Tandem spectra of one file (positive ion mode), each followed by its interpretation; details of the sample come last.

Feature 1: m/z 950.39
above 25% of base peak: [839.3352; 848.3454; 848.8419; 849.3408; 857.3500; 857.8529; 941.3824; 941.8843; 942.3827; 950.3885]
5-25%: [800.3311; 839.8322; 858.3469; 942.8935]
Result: Unknown. Observed at 10.8 min.

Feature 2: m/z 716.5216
above 25% of base peak: [575.5029 [C37H67O4+]; 576.5064]
5-25%: [59.0498 [C3H7O+]; 69.0707 [C5H9+]; 81.0704 [C6H9+]; 83.0860 [C6H11+]; 89.0601; 95.0860 [C7H11+]; 97.1015 [C7H13+]; 109.1016 [C8H13+]; 121.1012 [C9H13+]; 135.1163 [C10H15+]; 237.2212 [C16H29O+]; 265.2522]
Result: Lipid: PE 34:2 (C39H74NO8P, [M+H]+). Observed at 14.0 min.

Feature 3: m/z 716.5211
above 25% of base peak: [575.5025; 576.5057]
5-25%: [81.0704 [C6H9+]; 83.0861 [C6H11+]; 89.0600; 92.1069; 95.0859 [C7H11+]; 97.1013 [C7H13+]; 109.1014 [C8H13+]; 111.1172 [C8H15+]; 121.1015 [C9H13+]; 135.1169 [C10H15+]; 237.2195; 265.2521]
Result: phosphatidylethanolamine; PE 34:2; C39H74NO8P; [M+H]+. Only the total of carbons and double bonds is known. Observed at 12.8 min.

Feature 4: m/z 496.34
above 25% of base peak: [184.0731 [C5H15NO4P+]; 322.2452]
5-25%: [95.0860 [C7H11+]; 104.1074 [C5H14NO+]; 230.1980; 247.2052; 248.2086; 262.2241; 280.2348; 321.2425; 323.2482; 341.2670; 341.3048 [C21H41O3+]; 354.2710]
Result: Fragments are those of a lysophosphatidylcholine. Mass fits LPC 16:0, C24H50NO7P, as [M+H]+. Observed at 13.7 min.

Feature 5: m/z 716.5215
above 25% of base peak: [575.5027 [C37H67O4+]; 576.5048]
5-25%: [81.0704 [C6H9+]; 95.0860 [C7H11+]; 135.1166 [C10H15+]]
below 5%: [137.1324 [C10H17+]]
Result: Fragments are those of a phosphatidylethanolamine. Mass fits PE 34:2, C39H74NO8P, as [M+H]+. Sum composition; the individual chains are not resolved. Observed at 12.4 min.

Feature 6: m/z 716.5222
above 25% of base peak: [575.5025; 576.5054]
5-25%: [67.0549 [C5H7+]; 69.0707 [C5H9+]; 81.0706 [C6H9+]; 83.0860 [C6H11+]; 89.0602; 95.0861 [C7H11+]; 97.1016 [C7H13+]; 121.1011 [C9H13+]; 123.1169 [C9H15+]; 135.1164 [C10H15+]; 237.2206; 265.2512]
Result: [M+H]+ of PE 34:2, C39H74NO8P (rule-based lipid annotation). Observed at 13.4 min.

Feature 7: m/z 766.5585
above 25% of base peak: [577.5185 [C37H69O4+]; 578.5222]
5-25%: [81.0705 [C6H9+]; 83.0861 [C6H11+]; 95.0861 [C7H11+]; 239.2375 [C16H31O+]; 265.2519; 313.2734 [C19H37O3+]]
below 5%: [71.0862 [C5H11+]; 97.1017 [C7H13+]; 109.1014 [C8H13+]; 576.5057]
Result: [M+NH4]+ of PG 34:1, C40H77O10P (rule-based lipid annotation). Observed at 13.9 min.

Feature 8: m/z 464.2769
above 25% of base peak: [129.0546 [C6H9O3+]; 231.2099; 323.2574; 324.2564; 385.2917]
5-25%: [58.0659 [C3H8N+]; 83.0862 [C6H11+]; 95.0859 [C7H11+]; 109.1014 [C8H13+]; 121.1015 [C9H13+]; 133.1016 [C10H13+]; 168.0785 [C5H15NO3P+]; 175.1481 [C13H19+]; 324.2900 [C20H38NO2+]]
Result: Fragments are those of a lysophosphatidylethanolamine. Mass fits LPE 17:2, C22H42NO7P, as [M+H]+. Observed at 14.0 min.

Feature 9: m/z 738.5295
above 25% of base peak: [549.4866; 550.4915]
5-25%: [59.0501 [C3H7O+]; 71.0865 [C5H11+]; 81.0706 [C6H9+]; 89.0604; 95.0864 [C7H11+]; 120.9665; 164.0090; 237.2225 [C16H29O+]; 239.2372 [C16H31O+]; 597.4836]
below 5%: [575.5053 [C37H67O4+]]
Result: Level 3: PG 32:1 | C38H73O10P | [M+NH4]+. Observed at 13.4 min.

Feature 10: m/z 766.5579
above 25% of base peak: [577.5183 [C37H69O4+]; 578.5217]
5-25%: [81.0704 [C6H9+]; 95.0861 [C7H11+]; 97.1015 [C7H13+]; 109.1014 [C8H13+]; 239.2362; 265.2534 [C18H33O+]; 313.2727; 576.5092]
below 5%: [83.0860 [C6H11+]]
Result: Lipid: PG 34:1 (C40H77O10P, [M+NH4]+). Observed at 13.7 min.

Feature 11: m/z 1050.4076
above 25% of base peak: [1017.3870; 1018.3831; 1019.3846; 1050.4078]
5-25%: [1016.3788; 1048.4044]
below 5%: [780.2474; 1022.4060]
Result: No confident match or formula. Observed at 11.8 min.

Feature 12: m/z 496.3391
above 25% of base peak: [184.0730 [C5H15NO4P+]]
5-25%: [58.0658 [C3H8N+]; 104.1071 [C5H14NO+]; 185.0763; 341.3044]
Result: Lipid: LPC 16:0 (C24H50NO7P, [M+H]+). The spectrum gives chain length, not branching or attachment site. Observed at 14.1 min.

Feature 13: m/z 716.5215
above 25% of base peak: [575.5032 [C37H67O4+]; 576.5065]
5-25%: [59.0501 [C3H7O+]; 69.0706 [C5H9+]; 81.0703 [C6H9+]; 83.0861 [C6H11+]; 95.0860 [C7H11+]; 97.1016 [C7H13+]; 109.1014 [C8H13+]; 121.1013 [C9H13+]; 123.1176 [C9H15+]; 135.1173 [C10H15+]; 237.2211 [C16H29O+]; 265.2526 [C18H33O+]]
Result: Level 3: PE 34:2 | C39H74NO8P | [M+H]+. Observed at 13.8 min.

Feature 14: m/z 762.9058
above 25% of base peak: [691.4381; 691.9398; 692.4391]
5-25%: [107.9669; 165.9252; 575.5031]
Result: Unassigned. Observed at 11.3 min.

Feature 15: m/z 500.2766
above 25% of base peak: [93.0703 [C7H9+]; 359.2573; 360.2605]
5-25%: [67.0549 [C5H7+]; 79.0548 [C6H7+]; 81.0704 [C6H9+]; 91.0547 [C7H7+]; 95.0860 [C7H11+]; 107.0858 [C8H11+]; 117.0700 [C9H9+]; 119.0856 [C9H11+]; 129.0547 [C6H9O3+]; 131.0855 [C10H11+]; 145.1010 [C11H13+]]
Result: Fragments are those of a lysophosphatidylethanolamine. Mass fits LPE 20:5, C25H42NO7P, as [M+H]+. Observed at 13.8 min.

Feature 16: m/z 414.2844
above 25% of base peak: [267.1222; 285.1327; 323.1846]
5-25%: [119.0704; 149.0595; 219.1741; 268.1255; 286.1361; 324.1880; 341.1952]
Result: Unassigned. Observed at 13.5 min.

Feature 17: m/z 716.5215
above 25% of base peak: [575.5029 [C37H67O4+]; 576.5070]
5-25%: [67.0550 [C5H7+]; 69.0705 [C5H9+]; 81.0704 [C6H9+]; 83.0860 [C6H11+]; 89.0602; 95.0860 [C7H11+]; 97.1019 [C7H13+]; 109.1012 [C8H13+]; 121.1012 [C9H13+]; 135.1167 [C10H15+]; 237.2210 [C16H29O+]; 265.2525 [C18H33O+]]
Result: Lipid: PE 34:2 (C39H74NO8P, [M+H]+). Observed at 13.0 min.

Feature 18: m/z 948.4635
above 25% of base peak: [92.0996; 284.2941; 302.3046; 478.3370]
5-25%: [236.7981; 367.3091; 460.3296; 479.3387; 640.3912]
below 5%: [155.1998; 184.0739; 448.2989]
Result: Not annotated. Observed at 11.2 min.

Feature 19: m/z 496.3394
above 25% of base peak: [184.0732 [C5H15NO4P+]]
5-25%: [58.0659 [C3H8N+]; 104.1073 [C5H14NO+]; 185.0768; 451.1768]
below 5%: [341.3041]
Result: [M+H]+ of LPC 16:0, C24H50NO7P (rule-based lipid annotation). Observed at 13.5 min.

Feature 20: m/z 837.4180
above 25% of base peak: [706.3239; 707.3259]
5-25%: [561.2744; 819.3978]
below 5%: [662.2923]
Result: No annotation. Observed at 11.3 min.

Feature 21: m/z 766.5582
above 25% of base peak: [577.5179; 578.5216]
5-25%: [81.0704 [C6H9+]; 83.0861 [C6H11+]; 95.0858 [C7H11+]; 109.1013 [C8H13+]; 239.2374 [C16H31O+]; 265.2520; 576.5063]
below 5%: [57.0707 [C4H9+]; 85.1016 [C6H13+]; 97.1016 [C7H13+]; 313.2740 [C19H37O3+]]
Result: Level 3: PG 34:1 | C40H77O10P | [M+NH4]+. Observed at 14.1 min.

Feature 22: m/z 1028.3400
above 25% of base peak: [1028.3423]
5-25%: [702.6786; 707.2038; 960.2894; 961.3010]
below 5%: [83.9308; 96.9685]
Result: No confident match or formula. Observed at 10.7 min.

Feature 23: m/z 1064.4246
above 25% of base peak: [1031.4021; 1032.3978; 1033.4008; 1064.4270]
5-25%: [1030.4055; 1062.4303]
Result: Unassigned. Observed at 12.3 min.

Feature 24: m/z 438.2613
above 25% of base peak: [297.2419; 383.3095; 421.3584]
5-25%: [62.0607 [C2H8NO+]; 69.0457; 89.0603 [C4H9O2+]; 133.0857 [C6H13O3+]; 155.0107 [C3H8O5P+]; 266.2477 [C17H32NO+]; 298.2458]
below 5%: [80.9482; 223.2040; 239.1486; 253.1419]
Result: Lipid: LPE 15:1 (C20H40NO7P, [M+H]+). Observed at 13.7 min.

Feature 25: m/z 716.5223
above 25% of base peak: [575.5035 [C37H67O4+]; 576.5064]
5-25%: [59.0499 [C3H7O+]; 67.0550 [C5H7+]; 69.0707 [C5H9+]; 81.0706 [C6H9+]; 83.0861 [C6H11+]; 95.0862 [C7H11+]; 97.1016 [C7H13+]; 109.1016 [C8H13+]; 121.1012 [C9H13+]; 135.1165 [C10H15+]; 237.2203; 265.2523 [C18H33O+]]
Result: Lipid: PE 34:2 (C39H74NO8P, [M+H]+). Sum composition; the individual chains are not resolved. Observed at 13.2 min.

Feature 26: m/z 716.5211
above 25% of base peak: [575.5027 [C37H67O4+]; 576.5074]
5-25%: [81.0704 [C6H9+]; 83.0859 [C6H11+]; 95.0861 [C7H11+]; 109.1017 [C8H13+]; 123.1170 [C9H15+]; 135.1164 [C10H15+]; 237.2208]
below 5%: [97.1016 [C7H13+]; 121.1012 [C9H13+]; 265.2529 [C18H33O+]]
Result: Fragments are those of a phosphatidylethanolamine. Mass fits PE 34:2, C39H74NO8P, as [M+H]+. Observed at 11.9 min.

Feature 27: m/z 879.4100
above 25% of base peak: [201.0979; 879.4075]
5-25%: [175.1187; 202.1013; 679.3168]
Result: Unassigned. Observed at 10.1 min.

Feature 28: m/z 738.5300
above 25% of base peak: [549.4874 [C35H65O4+]; 550.4903]
5-25%: [155.0701 [C8H11O3+]; 164.0084; 597.4866 [C32H70O7P+]]
below 5%: [169.0855 [C9H13O3+]; 237.2208]
Result: [M+NH4]+ of PG 32:1, C38H73O10P (rule-based lipid annotation). Observed at 13.9 min.

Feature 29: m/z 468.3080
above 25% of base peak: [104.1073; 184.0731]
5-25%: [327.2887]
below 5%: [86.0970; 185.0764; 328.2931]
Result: Not annotated. Observed at 13.6 min.

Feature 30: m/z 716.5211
above 25% of base peak: [575.5018; 576.5070]
5-25%: [81.0705 [C6H9+]; 83.0862 [C6H11+]; 95.0862 [C7H11+]; 97.1018 [C7H13+]; 109.1018 [C8H13+]; 121.1018 [C9H13+]; 135.1171 [C10H15+]; 237.2212 [C16H29O+]; 265.2533 [C18H33O+]]
Result: [M+H]+ of PE 34:2, C39H74NO8P (rule-based lipid annotation). Observed at 12.6 min.

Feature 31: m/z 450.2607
above 25% of base peak: [62.0608 [C2H8NO+]; 217.1947 [C16H25+]; 309.2420]
5-25%: [81.0704 [C6H9+]; 95.0862 [C7H11+]; 109.1014 [C8H13+]; 119.0857 [C9H11+]; 129.0549 [C6H9O3+]; 133.1014 [C10H13+]; 151.1478 [C11H19+]; 155.0102 [C3H8O5P+]; 235.2055 [C16H27O+]; 278.2469; 310.2451]
Result: lysophosphatidylethanolamine; LPE 16:2; C21H40NO7P; [M+H]+. Double-bond position and branching are not determined. Observed at 13.5 min.

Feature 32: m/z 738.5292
above 25% of base peak: [549.4869; 550.4903]
5-25%: [59.0499 [C3H7O+]; 83.0863 [C6H11+]; 89.0604; 95.0863 [C7H11+]; 133.0864; 164.0081; 237.2215 [C16H29O+]; 239.2375 [C16H31O+]; 313.2729; 597.4874 [C32H70O7P+]]
Result: phosphatidylglycerol (or its isomer BMP); PG 32:1; C38H73O10P; [M+NH4]+. Observed at 14.1 min.

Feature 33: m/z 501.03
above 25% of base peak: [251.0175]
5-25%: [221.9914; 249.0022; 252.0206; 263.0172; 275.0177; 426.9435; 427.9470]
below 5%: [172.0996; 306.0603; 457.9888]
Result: Unknown. Observed at 10.8 min.

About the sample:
Sample origin: Theonella swinhoei
Acquired on: Q Exactive
Preparation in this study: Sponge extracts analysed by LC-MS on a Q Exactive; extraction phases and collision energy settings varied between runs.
Sample: material: sponge tissue
Study: Theonella swinhoei (white chemotype)
MassIVE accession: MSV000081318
